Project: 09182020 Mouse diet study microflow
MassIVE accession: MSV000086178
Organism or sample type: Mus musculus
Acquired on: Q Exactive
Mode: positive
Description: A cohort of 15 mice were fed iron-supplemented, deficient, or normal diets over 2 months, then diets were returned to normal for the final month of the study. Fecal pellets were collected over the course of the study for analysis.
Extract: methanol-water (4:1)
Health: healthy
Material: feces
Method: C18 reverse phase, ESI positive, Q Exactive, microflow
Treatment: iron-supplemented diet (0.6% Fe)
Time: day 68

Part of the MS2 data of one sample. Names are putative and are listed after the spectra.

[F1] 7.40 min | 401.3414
81.0705=19[C6H9+]  95.0862=24[C7H11+]  97.0653=88[C6H9O+]  107.0860=9[C8H11+]  109.0651=91[C7H9O+]  109.1015=14[C8H13+]
121.1018=8  123.0808=9[C8H11O+]  135.1171=12  149.1326=16[C11H17+]  299.2374=8[C21H31O+]  360.1703=26
383.3298=24  401.3419=100[C27H45O2+ precursor]
[F2] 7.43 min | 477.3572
81.0705=12[C6H9+]  93.0705=6[C7H9+]  95.0860=15[C7H11+]  97.1018=13[C7H13+]  149.0960=10[C10H13O+]  165.0910=100[C10H13O2+]
177.0909=9[C11H13O2+]  191.1066=7[C12H15O2+]  203.1070=8[C13H15O2+]  205.1222=12[C13H17O2+]  213.7836=6  413.3439=8
441.3350=26  459.3422=11
[F3] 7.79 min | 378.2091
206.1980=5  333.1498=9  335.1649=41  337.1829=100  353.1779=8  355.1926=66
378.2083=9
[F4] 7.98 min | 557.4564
81.0705=33[C6H9+]  93.0704=15[C7H9+]  95.0861=60[C7H11+]  107.0861=18[C8H11+]  109.1016=21[C8H13+]  119.0860=14[C9H11+]
121.1014=25  131.0858=19[C10H11+]  133.1015=12  145.1015=13[C11H13+]  149.0962=22[C10H13O+]  167.1066=15[C10H15O2+]
539.4474=12[C36H59O3+]  557.4570=100[C36H61O4+ precursor]
[F5] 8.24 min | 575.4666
81.0705=48[C6H9+]  93.0707=22[C7H9+]  95.0860=39[C7H11+]  107.0857=26[C8H11+]  109.1014=26[C8H13+]  119.0861=23[C9H11+]
133.1015=19  135.1176=17  159.1175=19[C12H15+]  389.3412=52[C26H45O2+]  407.3312=22  425.3416=30
461.3629=100[C29H49O4+]  557.4577=66[C36H61O4+]
[F6] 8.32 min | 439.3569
95.0859=11[C7H11+]  107.0861=9[C8H11+]  109.1015=11[C8H13+]  119.0861=8[C9H11+]  121.1015=14  145.1012=9[C11H13+]
147.1170=11[C11H15+]  149.1327=8[C11H17+]  161.1325=13[C12H17+]  189.1645=16[C14H21+]  217.1591=16[C15H21O+]  233.1538=100[C15H21O2+]
421.3485=17[C30H45O+]  439.3567=76[C30H47O2+ precursor]
[F7] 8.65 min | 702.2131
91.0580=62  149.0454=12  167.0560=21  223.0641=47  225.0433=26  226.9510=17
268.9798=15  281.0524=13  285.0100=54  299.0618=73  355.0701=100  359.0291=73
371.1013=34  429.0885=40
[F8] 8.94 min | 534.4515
147.0804=3  165.0912=12[C10H13O2+]  205.1226=5[C13H17O2+]  207.1018=100[C12H15O3+]  221.1173=2  247.1331=28[C15H19O3+]
471.3842=17[C31H51O3+]
[F9] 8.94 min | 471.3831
81.0705=4[C6H9+]  83.0862=2  147.0806=6[C10H11O+]  165.0913=27[C10H13O2+]  177.0908=3  187.1118=4[C13H15O+]
191.1068=5[C12H15O2+]  205.1229=11[C13H17O2+]  207.1018=100[C12H15O3+]  221.1174=2  247.1331=28[C15H19O3+]
[F10] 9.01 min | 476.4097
81.0707=5[C6H9+]  85.1022=7[C6H13+]  151.0757=14[C9H11O2+]  165.0919=6[C10H13O2+]  167.0705=87[C9H11O3+]  181.0862=6[C10H13O3+]
189.0918=6[C12H13O2+]  193.0870=11[C11H13O3+]  203.1067=6[C13H15O2+]  207.1018=17[C12H15O3+]  217.1235=8[C14H17O2+]  221.1177=5[C13H17O3+]
413.3431=6[C28H45O2+]  431.3526=100[C28H47O3+]
[F11] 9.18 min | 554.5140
82.0657=3  121.1015=2  252.2687=20[C17H34N+]  264.2687=100[C18H34N+]  272.2585=3  282.2793=9[C18H36NO+]
506.4934=5[C33H64NO2+]  518.4950=12[C34H64NO2+]  536.5056=6[C34H66NO3+]
[F12] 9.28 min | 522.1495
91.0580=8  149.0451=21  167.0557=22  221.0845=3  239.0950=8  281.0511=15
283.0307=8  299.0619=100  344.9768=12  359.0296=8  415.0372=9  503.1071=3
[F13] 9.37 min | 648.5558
81.0705=86[C6H9+]  95.0861=100[C7H11+]  107.0860=24[C8H11+]  109.1016=53[C8H13+]  121.1015=29  123.1174=23[C9H15+]
135.1165=23  137.1326=24[C10H17+]  161.1324=23[C12H17+]  173.1320=27[C13H17+]  293.2487=47[C19H33O2+]  503.4099=27[C32H55O4+]
571.4722=29[C37H63O4+]  585.4873=35[C38H65O4+]

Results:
F1 (401.3414): C27H45O2+; most likely C27H44O2 as [M+H]+. No structure assigned. Likely class: Steroids and steroid derivatives.
Ranked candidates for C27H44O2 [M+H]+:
- CC(C)CC(O)CC(C)C1CCC2C3CCC4=CC(=O)CCC4(C)C3CCC12C 0.07
- 3-oxocholest-4-en-26-ol, CC(CO)CCCC(C)C1CCC2C3CCC4=CC(=O)CCC4(C)C3CCC12C 0.06
- CC(C)C(=O)CCC(C)C1CCC2C3CCC4=C(O)CCCC4(C)C3CCC12C 0.05
- not listed 0.82
F2 (477.3572): C29H49O5+; most likely C29H48O5 as [M+H]+. No structure assigned. Likely class: Prenol lipids.
Ranked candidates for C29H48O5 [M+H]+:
- CC1=C(C)C(=O)C(CCC(C)(O)CCCC(C)CCCC(C)CCCC(C)C(=O)O)=C(C)C1=O 0.12
- Cc1c(C)c2c(c(C)c1O)C=CC(C)(CCCC(CO)CCCC(CO)CCCC(C)CO)O2 0.04
- Cc1c(C)c2c(c(C)c1O)CC(O)C(C)(CCCC(C)CCCC(C)CCCC(C)C(=O)O)O2 (in silico) 0.03
- Cc1c(C)c2c(c(C)c1O)CCC(C)(CCCC(C)CCCC(C)(O)CCCC(C)C(=O)O)O2 (in silico) 0.03
- not listed 0.78
F3 (378.2091): Not annotated.
F4 (557.4564): The ion is C36H61O4+.
F5 (575.4666): The ion is best explained as C36H63O5+.
F6 (439.3569): The ion is C30H47O2+. Likely class: Prenol lipids.
Ranked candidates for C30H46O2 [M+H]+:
- Olean-12-ene-3,11-dione, CC1(C)CCC2(C)CCC3(C)C(=CC(=O)C4C5(C)CCC(=O)C(C)(C)C5CCC43C)C2C1 0.06
- CC1=CCC2(C)CCC3(C)C(=CC(=O)C4C5(C)CCC(O)C(C)(C)C5CCC43C)C2C1C 0.06
- not listed 0.88
F7 (702.2131): No annotation.
F8 (534.4515): The ion is C33H60NO4+.
F9 (471.3831): The ion is C31H51O3+.
F10 (476.4097): C30H54NO3+ fits the precursor and fragments; [M+H]+ of C30H53NO3. Structure not assigned.
F11 (554.5140): C34H68NO4+; most likely C34H67NO4 as [M+H]+. No structure assigned. Likely class: Sphingolipids.
F12 (522.1495): Not annotated.
F13 (648.5558): Best ion formula, uncertain: C40H74NO5+.
